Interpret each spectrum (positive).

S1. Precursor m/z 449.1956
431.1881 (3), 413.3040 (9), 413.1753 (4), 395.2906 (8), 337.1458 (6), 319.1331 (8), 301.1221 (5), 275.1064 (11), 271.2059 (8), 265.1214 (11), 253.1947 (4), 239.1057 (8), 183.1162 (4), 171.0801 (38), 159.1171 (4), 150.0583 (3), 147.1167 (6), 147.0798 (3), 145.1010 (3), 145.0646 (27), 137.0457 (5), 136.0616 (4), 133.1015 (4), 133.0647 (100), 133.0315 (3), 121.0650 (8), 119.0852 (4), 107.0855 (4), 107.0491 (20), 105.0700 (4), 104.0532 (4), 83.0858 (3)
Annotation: Ion formula C27H29O6+; adduct and structure open. (p = 0.98). It comes off at 4.2 min.

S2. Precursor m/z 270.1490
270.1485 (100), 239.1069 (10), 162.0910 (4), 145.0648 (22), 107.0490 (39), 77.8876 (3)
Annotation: C17H20NO2+; most likely C17H19NO2 as [M+H]+. No structure assigned. Likely class: Isoquinolines and derivatives. (p = 1.00). It comes off at 2.2 min.

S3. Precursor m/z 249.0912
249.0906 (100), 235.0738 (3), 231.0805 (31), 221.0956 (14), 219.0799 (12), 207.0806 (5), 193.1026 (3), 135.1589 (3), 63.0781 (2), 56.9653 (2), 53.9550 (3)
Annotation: Ion formula C17H13O2+; adduct and structure open. (p = 1.00). It comes off at 3.4 min.

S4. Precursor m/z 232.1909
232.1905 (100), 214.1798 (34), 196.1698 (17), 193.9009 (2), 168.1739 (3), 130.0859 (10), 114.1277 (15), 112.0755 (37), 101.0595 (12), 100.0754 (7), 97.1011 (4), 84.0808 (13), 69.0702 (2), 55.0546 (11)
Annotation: C12H26NO3+; most likely C12H25NO3 as [M+H]+. No structure assigned. (p = 0.99). It comes off at 2.7 min.

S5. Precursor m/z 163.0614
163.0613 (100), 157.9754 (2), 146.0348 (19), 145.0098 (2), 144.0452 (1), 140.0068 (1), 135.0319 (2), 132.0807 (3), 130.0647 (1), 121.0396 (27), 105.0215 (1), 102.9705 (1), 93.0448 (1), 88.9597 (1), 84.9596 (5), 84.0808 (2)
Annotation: C7H7N4O+; most likely C7H6N4O as [M+H]+. No structure assigned. (p = 0.95). It comes off at 0.4 min.
Possible structures for C7H6N4O [M+H]+ (probability): 2-amino-4aH-pyrido[2,3-d]pyrimidin-4-one, NC1=NC(=O)C2C=CC=NC2=N1 15%; 2-amino-5-methylpyrrolo[2,3-d]pyrimidin-4-one, CC1=C2C(=O)N=C(N)N=C2N=C1 8%; 2-amino-4aH-pyrido[3,4-d]pyrimidin-4-one, NC1=NC(=O)C2C=CN=CC2=N1 6%; 2-amino-3H-pyrido[4,3-d]pyrimidin-4-one, Nc1nc2ccncc2c(=O)[nH]1 4%; none of these 67%

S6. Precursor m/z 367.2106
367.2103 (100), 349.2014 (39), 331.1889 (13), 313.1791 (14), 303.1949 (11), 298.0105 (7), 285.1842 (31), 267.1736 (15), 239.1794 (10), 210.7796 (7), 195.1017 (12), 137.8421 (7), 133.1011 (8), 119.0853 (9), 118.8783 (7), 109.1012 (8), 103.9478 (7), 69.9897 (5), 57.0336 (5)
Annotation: Best ion formula, uncertain: C20H31O6+. (p = 0.66). It comes off at 3.5 min.
Possible structures for C20H30O6 [M+H]+ (probability): Chaparrolide, CC1CC(O)C(O)C2(C)C1CC1OC(=O)CC3C(C)C(O)C(=O)C2C13C 8%; CC1(C(=O)O)CCCC2(C)C3C(O)C(O)C4(CO)CC3(CCC12)CC4=O 3%; none of these 89%

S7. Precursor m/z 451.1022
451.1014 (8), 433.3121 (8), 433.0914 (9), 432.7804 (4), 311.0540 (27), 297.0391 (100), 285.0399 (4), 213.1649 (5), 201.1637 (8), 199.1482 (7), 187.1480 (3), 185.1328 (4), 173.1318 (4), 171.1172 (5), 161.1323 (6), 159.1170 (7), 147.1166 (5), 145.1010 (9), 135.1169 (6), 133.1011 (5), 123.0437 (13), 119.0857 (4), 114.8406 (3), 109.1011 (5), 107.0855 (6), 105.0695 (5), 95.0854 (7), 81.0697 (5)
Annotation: Best ion formula, uncertain: C24H19O9+. (p = 0.70). It comes off at 3.8 min.

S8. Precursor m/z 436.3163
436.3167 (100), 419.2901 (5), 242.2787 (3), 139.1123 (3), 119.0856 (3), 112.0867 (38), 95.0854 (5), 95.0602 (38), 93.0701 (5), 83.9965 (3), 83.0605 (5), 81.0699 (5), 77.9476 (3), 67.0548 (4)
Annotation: Best ion formula, uncertain: C24H42N3O4+. (p = 0.70). It comes off at 4.2 min.

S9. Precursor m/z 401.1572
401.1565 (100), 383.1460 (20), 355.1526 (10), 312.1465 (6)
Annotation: Ion formula C20H26NaO7+; adduct and structure open. (p = 0.91). It comes off at 3.8 min.

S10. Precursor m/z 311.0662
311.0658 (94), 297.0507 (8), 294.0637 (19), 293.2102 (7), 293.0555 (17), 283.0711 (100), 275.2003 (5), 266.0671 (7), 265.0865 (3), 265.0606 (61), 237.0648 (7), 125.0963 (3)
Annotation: C16H11N2O5+; most likely C16H10N2O5 as [M+H]+. No structure assigned. (p = 0.84). It comes off at 3.6 min.

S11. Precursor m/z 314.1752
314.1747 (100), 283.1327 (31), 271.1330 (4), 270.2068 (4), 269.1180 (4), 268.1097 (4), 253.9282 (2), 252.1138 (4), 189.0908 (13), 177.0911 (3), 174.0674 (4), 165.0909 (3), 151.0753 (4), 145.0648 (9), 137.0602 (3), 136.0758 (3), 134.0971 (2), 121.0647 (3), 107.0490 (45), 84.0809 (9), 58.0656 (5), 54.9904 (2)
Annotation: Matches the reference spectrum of Armepavine. Formula C19H23NO3, ion [M+H]+, structure COc1cc2c(cc1OC)C(Cc1ccc(O)cc1)N(C)CC2. Belongs to Organoheterocyclic compounds > Isoquinolines and derivatives. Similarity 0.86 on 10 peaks. It comes off at 2.8 min.

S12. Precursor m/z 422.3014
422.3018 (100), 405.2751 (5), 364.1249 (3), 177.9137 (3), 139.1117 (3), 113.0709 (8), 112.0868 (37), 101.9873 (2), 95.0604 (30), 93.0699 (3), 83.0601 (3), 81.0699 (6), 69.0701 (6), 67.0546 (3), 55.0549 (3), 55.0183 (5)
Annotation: Ion formula C23H40N3O4+; adduct and structure open. (p = 0.97). It comes off at 3.7 min.

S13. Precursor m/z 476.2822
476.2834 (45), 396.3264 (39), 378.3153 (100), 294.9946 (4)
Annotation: Ion formula C27H42NO4S+; adduct and structure open. (p = 0.92). It comes off at 4.3 min.

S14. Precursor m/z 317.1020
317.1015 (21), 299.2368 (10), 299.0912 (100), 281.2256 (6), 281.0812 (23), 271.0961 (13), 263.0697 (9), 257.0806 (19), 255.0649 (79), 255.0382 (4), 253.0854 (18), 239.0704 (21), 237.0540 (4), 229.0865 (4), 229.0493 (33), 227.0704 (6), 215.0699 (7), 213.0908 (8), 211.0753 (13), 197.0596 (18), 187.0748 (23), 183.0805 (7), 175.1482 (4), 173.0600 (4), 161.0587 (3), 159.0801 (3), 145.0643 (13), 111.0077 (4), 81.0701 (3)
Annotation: C17H17O6+; most likely C17H16O6 as [M+H]+. No structure assigned. (p = 0.82). It comes off at 3.6 min.
Possible structures for C17H16O6 [M+H]+ (probability): COc1cccc2c1C(=O)C1=C(CC(CC(=O)O)OC1C)C2=O 6%; CC1(C)OC(CC(=O)O)CC2=C1C(=O)c1c(O)cccc1C2=O 5%; Peniciphenalenin D, Cc1cc(O)c(C(=O)O)c2c1C1=C(C(=O)C2=O)C(C)(C)C(C)O1 5%; Cc1ccc2c(c1O)C(=O)C1=C(CC(CC(=O)O)OC1C)C2=O 4%; none of these 80%

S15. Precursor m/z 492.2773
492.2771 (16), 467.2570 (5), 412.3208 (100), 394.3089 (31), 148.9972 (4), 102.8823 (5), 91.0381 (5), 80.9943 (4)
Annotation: Ion formula C27H42NO5S+; adduct and structure open. (p = 0.94). It comes off at 3.6 min.

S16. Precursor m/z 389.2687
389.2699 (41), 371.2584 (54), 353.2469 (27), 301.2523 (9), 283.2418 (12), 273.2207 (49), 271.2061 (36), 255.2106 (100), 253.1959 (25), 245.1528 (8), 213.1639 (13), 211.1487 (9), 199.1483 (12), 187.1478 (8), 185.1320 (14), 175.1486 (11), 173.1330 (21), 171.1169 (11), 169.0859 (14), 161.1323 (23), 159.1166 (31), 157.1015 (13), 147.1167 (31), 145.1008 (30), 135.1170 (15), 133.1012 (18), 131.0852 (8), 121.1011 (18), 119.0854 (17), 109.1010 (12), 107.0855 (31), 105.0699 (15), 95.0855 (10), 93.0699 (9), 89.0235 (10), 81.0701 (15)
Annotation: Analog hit: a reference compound | CC(C(O)CC(=O)O)C1CCC2C3C(O)CC4CC(O)CCC4(C)C3CCC12C | [M+H-H2O]+ | delta -2.0157 | -H2. That gives C24H37O4+. The link is tentative. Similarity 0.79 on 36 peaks. It comes off at 4.2 min.

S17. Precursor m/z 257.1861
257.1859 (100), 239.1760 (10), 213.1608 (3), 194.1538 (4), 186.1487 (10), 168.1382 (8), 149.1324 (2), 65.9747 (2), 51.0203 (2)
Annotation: Ion formula C13H25N2O3+; adduct and structure open. (p = 0.91). It comes off at 3.0 min.

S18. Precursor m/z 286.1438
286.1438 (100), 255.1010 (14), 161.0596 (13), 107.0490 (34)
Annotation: Ion formula C17H20NO3+; adduct and structure open. (p = 0.99). It comes off at 1.5 min.

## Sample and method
Source given for the study: environmental samples
Mass spectrometer: Q Exactive
Study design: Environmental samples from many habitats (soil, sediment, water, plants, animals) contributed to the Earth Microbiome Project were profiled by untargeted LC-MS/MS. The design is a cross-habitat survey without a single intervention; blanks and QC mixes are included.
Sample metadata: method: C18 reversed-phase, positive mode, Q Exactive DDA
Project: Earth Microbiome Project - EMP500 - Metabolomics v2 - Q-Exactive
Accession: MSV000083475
